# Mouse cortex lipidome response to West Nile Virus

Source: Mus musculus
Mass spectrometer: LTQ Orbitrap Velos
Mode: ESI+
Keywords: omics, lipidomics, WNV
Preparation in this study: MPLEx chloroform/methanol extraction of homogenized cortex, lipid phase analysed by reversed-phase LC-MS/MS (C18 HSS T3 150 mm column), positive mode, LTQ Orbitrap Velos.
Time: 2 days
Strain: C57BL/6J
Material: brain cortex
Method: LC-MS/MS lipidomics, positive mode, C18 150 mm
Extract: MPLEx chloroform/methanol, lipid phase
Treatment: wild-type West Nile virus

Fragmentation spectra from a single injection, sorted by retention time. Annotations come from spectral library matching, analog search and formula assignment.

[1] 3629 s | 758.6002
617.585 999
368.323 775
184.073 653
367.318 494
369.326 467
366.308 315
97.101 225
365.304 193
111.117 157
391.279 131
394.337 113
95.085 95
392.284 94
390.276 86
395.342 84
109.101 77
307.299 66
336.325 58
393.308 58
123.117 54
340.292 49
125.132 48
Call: Level 4: C43H85NO7P+.
Annotated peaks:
  95.085 = C7H11+
  97.101 = C7H13+
  109.101 = C8H13+
  111.117 = C8H15+
  123.117 = C9H15+
  125.132 = C9H17+
  184.073 = C5H15NO4P+
  307.299 = C21H39O+
  336.325 = C22H42NO+
  365.304 = C23H41O3+
  367.318 = C23H43O3+
  390.276 = C20H41NO4P+
  617.585 = C41H77O3+

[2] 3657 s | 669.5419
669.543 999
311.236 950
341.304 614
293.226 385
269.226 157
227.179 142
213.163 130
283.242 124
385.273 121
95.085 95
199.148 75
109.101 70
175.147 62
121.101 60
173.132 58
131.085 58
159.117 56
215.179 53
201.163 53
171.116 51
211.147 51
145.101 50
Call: C43H72O5, seen as [M+H]+: DG 18:0_22:6. Double-bond positions are not determined. Class: diacylglycerol.
Annotated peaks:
  95.085 = C7H11+
  109.101 = C8H13+
  121.101 = C9H13+
  131.085 = C10H11+
  145.101 = C11H13+
  159.117 = C12H15+
  171.116 = C13H15+
  173.132 = C13H17+
  175.147 = C13H19+
  199.148 = C15H19+
  201.163 = C15H21+
  211.147 = C16H19+
  213.163 = C16H21+
  215.179 = C16H23+
  227.179 = C17H23+
  269.226 = C20H29+
  283.242 = C21H31+
  293.226 = C22H29+
  311.236 = C22H31O+
  341.304 = C21H41O3+
  385.273 = C25H37O3+
  669.543 = precursor

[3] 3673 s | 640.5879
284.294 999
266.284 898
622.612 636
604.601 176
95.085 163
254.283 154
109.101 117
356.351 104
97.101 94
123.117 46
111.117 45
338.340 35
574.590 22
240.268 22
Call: Ion formula C39H78NO5+; adduct and structure open. Likely class: Glycerolipids. (p = 0.98).
Annotated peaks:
  95.085 = C7H11+
  97.101 = C7H13+
  109.101 = C8H13+
  111.117 = C8H15+
  123.117 = C9H15+
  254.283 = C17H36N+
  266.284 = C18H36N+
  284.294 = C18H38NO+
  356.351 = C22H46NO2+

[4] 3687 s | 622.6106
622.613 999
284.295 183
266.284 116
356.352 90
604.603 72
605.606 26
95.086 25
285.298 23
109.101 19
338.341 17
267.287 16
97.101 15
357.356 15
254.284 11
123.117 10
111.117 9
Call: C40H80NO3+; most likely C40H79NO3 as [M+H]+. No structure assigned. Likely class: Sphingolipids. (p = 0.95).
Annotated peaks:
  95.086 = C7H11+
  97.101 = C7H13+
  109.101 = C8H13+
  111.117 = C8H15+
  123.117 = C9H15+
  254.284 = C17H36N+
  266.284 = C18H36N+
  284.295 = C18H38NO+
  338.341 = C22H44NO+
  356.352 = C22H46NO2+
  604.603 = C40H78NO2+
  622.613 = precursor

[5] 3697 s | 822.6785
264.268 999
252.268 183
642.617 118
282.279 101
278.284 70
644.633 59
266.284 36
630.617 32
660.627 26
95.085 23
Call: hexosylceramide; HexCer 18:1;O2/25:2; C49H91NO8; [M+H]+.
Annotated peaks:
  252.268 = C17H34N+
  264.268 = C18H34N+
  278.284 = C19H36N+
  282.279 = C18H36NO+
  642.617 = C43H80NO2+
  644.633 = C43H82NO2+

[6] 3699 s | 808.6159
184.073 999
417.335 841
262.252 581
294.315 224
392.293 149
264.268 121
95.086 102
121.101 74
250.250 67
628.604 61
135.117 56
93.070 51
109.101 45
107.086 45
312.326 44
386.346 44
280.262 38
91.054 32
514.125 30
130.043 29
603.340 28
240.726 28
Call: Ion formula C47H87NO7P+; adduct and structure open. Likely class: Glycerophospholipids. (p = 0.98).
Annotated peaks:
  93.070 = C7H9+
  95.086 = C7H11+
  107.086 = C8H11+
  109.101 = C8H13+
  121.101 = C9H13+
  135.117 = C10H15+
  184.073 = C5H15NO4P+
  262.252 = C18H32N+
  264.268 = C18H34N+
  294.315 = C20H40N+
  312.326 = C20H42NO+
  417.335 = C27H45O3+
  628.604 = C42H78NO2+

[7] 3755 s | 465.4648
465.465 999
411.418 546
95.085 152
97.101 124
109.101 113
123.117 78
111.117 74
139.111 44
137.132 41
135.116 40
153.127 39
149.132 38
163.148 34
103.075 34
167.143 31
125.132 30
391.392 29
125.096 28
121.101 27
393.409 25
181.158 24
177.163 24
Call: Level 4: C31H61O2+.
Annotated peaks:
  95.085 = C7H11+
  97.101 = C7H13+
  103.075 = C5H11O2+
  109.101 = C8H13+
  111.117 = C8H15+
  121.101 = C9H13+
  123.117 = C9H15+
  125.096 = C8H13O+
  125.132 = C9H17+
  135.116 = C10H15+
  137.132 = C10H17+
  139.111 = C9H15O+
  149.132 = C11H17+
  153.127 = C10H17O+
  163.148 = C12H19+
  167.143 = C11H19O+
  177.163 = C13H21+
  181.158 = C12H21O+
  391.392 = C27H51O+
  393.409 = C27H53O+
  411.418 = C27H55O2+
  465.465 = precursor

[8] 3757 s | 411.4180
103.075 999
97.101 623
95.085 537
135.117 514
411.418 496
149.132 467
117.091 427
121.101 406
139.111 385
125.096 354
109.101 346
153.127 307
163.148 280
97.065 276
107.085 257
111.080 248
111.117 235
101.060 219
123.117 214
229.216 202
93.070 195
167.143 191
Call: C27H55O2+; most likely C27H54O2 as [M+H]+. No structure assigned. (p = 0.91).
Annotated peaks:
  93.070 = C7H9+
  95.085 = C7H11+
  97.065 = C6H9O+
  97.101 = C7H13+
  101.060 = C5H9O2+
  103.075 = C5H11O2+
  107.085 = C8H11+
  109.101 = C8H13+
  111.080 = C7H11O+
  111.117 = C8H15+
  117.091 = C6H13O2+
  121.101 = C9H13+
  123.117 = C9H15+
  125.096 = C8H13O+
  135.117 = C10H15+
  139.111 = C9H15O+
  149.132 = C11H17+
  153.127 = C10H17O+
  163.148 = C12H19+
  167.143 = C11H19O+
  229.216 = C14H29O2+
  411.418 = precursor
Chance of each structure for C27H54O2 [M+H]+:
  33% Methyl hexacosanoate, CCCCCCCCCCCCCCCCCCCCCCCCCC(=O)OC
  3% 3-methylbutyl docosanoate, CCCCCCCCCCCCCCCCCCCCCC(=O)OCCC(C)C
  64% not listed

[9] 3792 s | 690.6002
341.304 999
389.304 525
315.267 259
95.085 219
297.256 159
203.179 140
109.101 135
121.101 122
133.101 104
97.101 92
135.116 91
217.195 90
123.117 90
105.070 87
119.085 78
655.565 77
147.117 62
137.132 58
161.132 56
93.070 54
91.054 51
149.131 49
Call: DG 18:0_22:4, C43H76O5, [M+NH4]+; diacylglycerol by its class-specific fragments.
Annotated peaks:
  91.054 = C7H7+
  93.070 = C7H9+
  95.085 = C7H11+
  97.101 = C7H13+
  105.070 = C8H9+
  109.101 = C8H13+
  119.085 = C9H11+
  121.101 = C9H13+
  123.117 = C9H15+
  133.101 = C10H13+
  135.116 = C10H15+
  137.132 = C10H17+
  147.117 = C11H15+
  149.131 = C11H17+
  161.132 = C12H17+
  203.179 = C15H23+
  217.195 = C16H25+
  297.256 = C22H33+
  315.267 = C22H35O+
  341.304 = C21H41O3+
  389.304 = C25H41O3+
  655.565 = C43H75O4+

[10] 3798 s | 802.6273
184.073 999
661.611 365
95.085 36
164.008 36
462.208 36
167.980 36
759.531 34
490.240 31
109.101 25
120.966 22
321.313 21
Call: Ion formula C45H89NO8P+; adduct and structure open. Likely class: Glycerophospholipids. (p = 0.99).
Annotated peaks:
  184.073 = C5H15NO4P+
  661.611 = C43H81O4+

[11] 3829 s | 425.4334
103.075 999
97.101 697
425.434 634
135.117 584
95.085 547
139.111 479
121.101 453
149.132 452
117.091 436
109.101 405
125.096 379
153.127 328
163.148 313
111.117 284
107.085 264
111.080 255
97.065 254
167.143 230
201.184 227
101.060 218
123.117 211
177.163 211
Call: Ion formula C28H57O2+; adduct and structure open. (p = 0.98).
Annotated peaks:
  95.085 = C7H11+
  97.065 = C6H9O+
  97.101 = C7H13+
  101.060 = C5H9O2+
  103.075 = C5H11O2+
  107.085 = C8H11+
  109.101 = C8H13+
  111.080 = C7H11O+
  111.117 = C8H15+
  117.091 = C6H13O2+
  121.101 = C9H13+
  123.117 = C9H15+
  125.096 = C8H13O+
  135.117 = C10H15+
  139.111 = C9H15O+
  149.132 = C11H17+
  153.127 = C10H17O+
  163.148 = C12H19+
  167.143 = C11H19O+
  177.163 = C13H21+
  201.184 = C12H25O2+
  425.434 = precursor

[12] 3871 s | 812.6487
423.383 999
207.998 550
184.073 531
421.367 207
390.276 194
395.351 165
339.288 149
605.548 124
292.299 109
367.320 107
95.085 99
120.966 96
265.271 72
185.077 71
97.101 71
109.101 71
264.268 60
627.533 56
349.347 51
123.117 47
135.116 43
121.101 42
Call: Ion formula C47H91NO7P+; adduct and structure open. Likely class: Glycerophospholipids. (p = 0.97).
Annotated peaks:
  95.085 = C7H11+
  97.101 = C7H13+
  109.101 = C8H13+
  121.101 = C9H13+
  123.117 = C9H15+
  135.116 = C10H15+
  184.073 = C5H15NO4P+
  264.268 = C18H34N+
  292.299 = C20H38N+
  339.288 = C21H39O3+
  349.347 = C24H45O+
  367.320 = C23H43O3+
  390.276 = C20H41NO4P+
  395.351 = C25H47O3+
  421.367 = C27H49O3+
  423.383 = C27H51O3+
  605.548 = C39H73O4+

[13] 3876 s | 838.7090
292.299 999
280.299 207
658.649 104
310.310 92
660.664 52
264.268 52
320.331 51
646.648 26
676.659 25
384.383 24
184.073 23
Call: C50H96NO8+; most likely C50H95NO8 as [M+H]+. No structure assigned. Likely class: Sphingolipids. (p = 0.98).
Annotated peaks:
  264.268 = C18H34N+
  280.299 = C19H38N+
  292.299 = C20H38N+
  310.310 = C20H40NO+
  320.331 = C22H42N+
  658.649 = C44H84NO2+
  660.664 = C44H86NO2+

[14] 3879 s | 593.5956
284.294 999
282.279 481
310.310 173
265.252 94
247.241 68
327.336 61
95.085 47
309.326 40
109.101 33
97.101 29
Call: C38H77N2O2+; most likely C38H76N2O2 as [M+H]+. No structure assigned. Likely class: Fatty Acyls. (p = 0.99).
Annotated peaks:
  95.085 = C7H11+
  247.241 = C18H31+
  265.252 = C18H33O+
  282.279 = C18H36NO+
  284.294 = C18H38NO+
  309.326 = C20H41N2+
  310.310 = C20H40NO+
  327.336 = C20H43N2O+
Chance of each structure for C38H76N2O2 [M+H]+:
  38% N-[1-(octadecanoylamino)ethyl]octadecanamide, CCCCCCCCCCCCCCCCCC(=O)NC(C)NC(=O)CCCCCCCCCCCCCCCCC
  62% not listed

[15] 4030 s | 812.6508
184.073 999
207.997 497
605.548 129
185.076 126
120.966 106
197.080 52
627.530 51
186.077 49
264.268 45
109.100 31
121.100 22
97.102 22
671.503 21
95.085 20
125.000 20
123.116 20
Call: Formula only (level 4): ion C47H91NO7P+; adduct uncertain.
Annotated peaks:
  184.073 = C5H15NO4P+
  197.080 = C10H13O4+
  264.268 = C18H34N+
  605.548 = C39H73O4+

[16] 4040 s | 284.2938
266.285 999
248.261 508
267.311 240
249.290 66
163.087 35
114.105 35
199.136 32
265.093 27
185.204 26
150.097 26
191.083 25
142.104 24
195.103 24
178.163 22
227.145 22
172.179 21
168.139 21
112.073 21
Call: Ion formula C18H38NO+; adduct and structure open. (p = 0.99).
Annotated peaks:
  266.285 = C18H36N+

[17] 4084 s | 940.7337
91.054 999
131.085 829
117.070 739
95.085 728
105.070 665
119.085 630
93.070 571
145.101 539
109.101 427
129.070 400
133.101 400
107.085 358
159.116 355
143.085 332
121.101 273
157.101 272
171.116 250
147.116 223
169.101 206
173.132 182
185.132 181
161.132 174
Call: C61H98NO6+; most likely C61H94O6 as [M+NH4]+. No structure assigned. Likely class: Glycerolipids. (p = 0.99).
Annotated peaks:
  91.054 = C7H7+
  93.070 = C7H9+
  95.085 = C7H11+
  105.070 = C8H9+
  107.085 = C8H11+
  109.101 = C8H13+
  117.070 = C9H9+
  119.085 = C9H11+
  121.101 = C9H13+
  129.070 = C10H9+
  131.085 = C10H11+
  133.101 = C10H13+
  143.085 = C11H11+
  145.101 = C11H13+
  147.116 = C11H15+
  157.101 = C12H13+
  159.116 = C12H15+
  161.132 = C12H17+
  169.101 = C13H13+
  171.116 = C13H15+
  173.132 = C13H17+
  185.132 = C14H17+

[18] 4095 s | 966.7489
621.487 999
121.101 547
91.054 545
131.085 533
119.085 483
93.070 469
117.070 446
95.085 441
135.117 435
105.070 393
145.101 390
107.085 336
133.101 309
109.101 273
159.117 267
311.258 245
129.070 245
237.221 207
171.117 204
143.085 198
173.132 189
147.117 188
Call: [M+NH4]+ of TG 60:13, C63H96O6 (rule-based lipid annotation).
Annotated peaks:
  91.054 = C7H7+
  93.070 = C7H9+
  95.085 = C7H11+
  105.070 = C8H9+
  107.085 = C8H11+
  109.101 = C8H13+
  117.070 = C9H9+
  119.085 = C9H11+
  121.101 = C9H13+
  129.070 = C10H9+
  131.085 = C10H11+
  133.101 = C10H13+
  135.117 = C10H15+
  143.085 = C11H11+
  145.101 = C11H13+
  147.117 = C11H15+
  159.117 = C12H15+
  171.117 = C13H15+
  173.132 = C13H17+
  237.221 = C16H29O+
  311.258 = C19H35O3+
  621.487 = C41H65O4+

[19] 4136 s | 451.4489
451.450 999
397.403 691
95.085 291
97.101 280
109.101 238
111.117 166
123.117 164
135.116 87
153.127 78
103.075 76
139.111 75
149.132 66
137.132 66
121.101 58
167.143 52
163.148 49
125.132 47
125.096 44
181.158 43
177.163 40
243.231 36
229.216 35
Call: Precursor ion composition C30H59O2+; no structure assigned.
Annotated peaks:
  95.085 = C7H11+
  97.101 = C7H13+
  103.075 = C5H11O2+
  109.101 = C8H13+
  111.117 = C8H15+
  121.101 = C9H13+
  123.117 = C9H15+
  125.096 = C8H13O+
  125.132 = C9H17+
  135.116 = C10H15+
  137.132 = C10H17+
  139.111 = C9H15O+
  149.132 = C11H17+
  153.127 = C10H17O+
  163.148 = C12H19+
  167.143 = C11H19O+
  177.163 = C13H21+
  181.158 = C12H21O+
  229.216 = C14H29O2+
  243.231 = C15H31O2+
  397.403 = C26H53O2+
  451.450 = precursor

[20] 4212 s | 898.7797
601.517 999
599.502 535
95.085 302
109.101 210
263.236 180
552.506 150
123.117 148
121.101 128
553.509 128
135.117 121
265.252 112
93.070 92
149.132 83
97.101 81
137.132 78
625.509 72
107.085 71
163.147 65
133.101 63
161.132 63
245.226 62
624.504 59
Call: Level 3: TG 54:5 | C57H100O6 | [M+NH4]+.
Annotated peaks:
  93.070 = C7H9+
  95.085 = C7H11+
  97.101 = C7H13+
  107.085 = C8H11+
  109.101 = C8H13+
  121.101 = C9H13+
  123.117 = C9H15+
  133.101 = C10H13+
  135.117 = C10H15+
  137.132 = C10H17+
  149.132 = C11H17+
  161.132 = C12H17+
  163.147 = C12H19+
  245.226 = C18H29+
  263.236 = C18H31O+
  265.252 = C18H33O+
  599.502 = C39H67O4+
  601.517 = C39H69O4+

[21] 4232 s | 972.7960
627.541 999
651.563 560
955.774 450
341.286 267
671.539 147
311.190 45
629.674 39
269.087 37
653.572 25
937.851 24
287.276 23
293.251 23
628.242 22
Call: Ion formula C63H106NO6+; adduct and structure open. Likely class: Glycerolipids. (p = 1.00).
Annotated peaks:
  671.539 = C46H71O3+
  955.774 = C63H103O6+

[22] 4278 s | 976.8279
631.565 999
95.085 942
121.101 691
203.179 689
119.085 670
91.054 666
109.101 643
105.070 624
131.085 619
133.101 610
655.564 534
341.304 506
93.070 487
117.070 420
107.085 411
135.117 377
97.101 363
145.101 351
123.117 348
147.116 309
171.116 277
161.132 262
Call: Level 3: TG 60:8 | C63H106O6 | [M+NH4]+.
Annotated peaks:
  91.054 = C7H7+
  93.070 = C7H9+
  95.085 = C7H11+
  97.101 = C7H13+
  105.070 = C8H9+
  107.085 = C8H11+
  109.101 = C8H13+
  117.070 = C9H9+
  119.085 = C9H11+
  121.101 = C9H13+
  123.117 = C9H15+
  131.085 = C10H11+
  133.101 = C10H13+
  135.117 = C10H15+
  145.101 = C11H13+
  147.116 = C11H15+
  161.132 = C12H17+
  171.116 = C13H15+
  203.179 = C15H23+
  341.304 = C21H41O3+
  631.565 = C41H75O4+
  655.564 = C43H75O4+

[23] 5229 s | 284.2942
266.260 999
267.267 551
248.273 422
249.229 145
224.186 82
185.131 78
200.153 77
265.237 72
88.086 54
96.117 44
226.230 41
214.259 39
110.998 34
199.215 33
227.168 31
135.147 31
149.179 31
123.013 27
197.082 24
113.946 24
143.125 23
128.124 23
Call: Ion formula C18H38NO+; adduct and structure open. (p = 0.94).
Annotated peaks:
  267.267 = C18H35O+
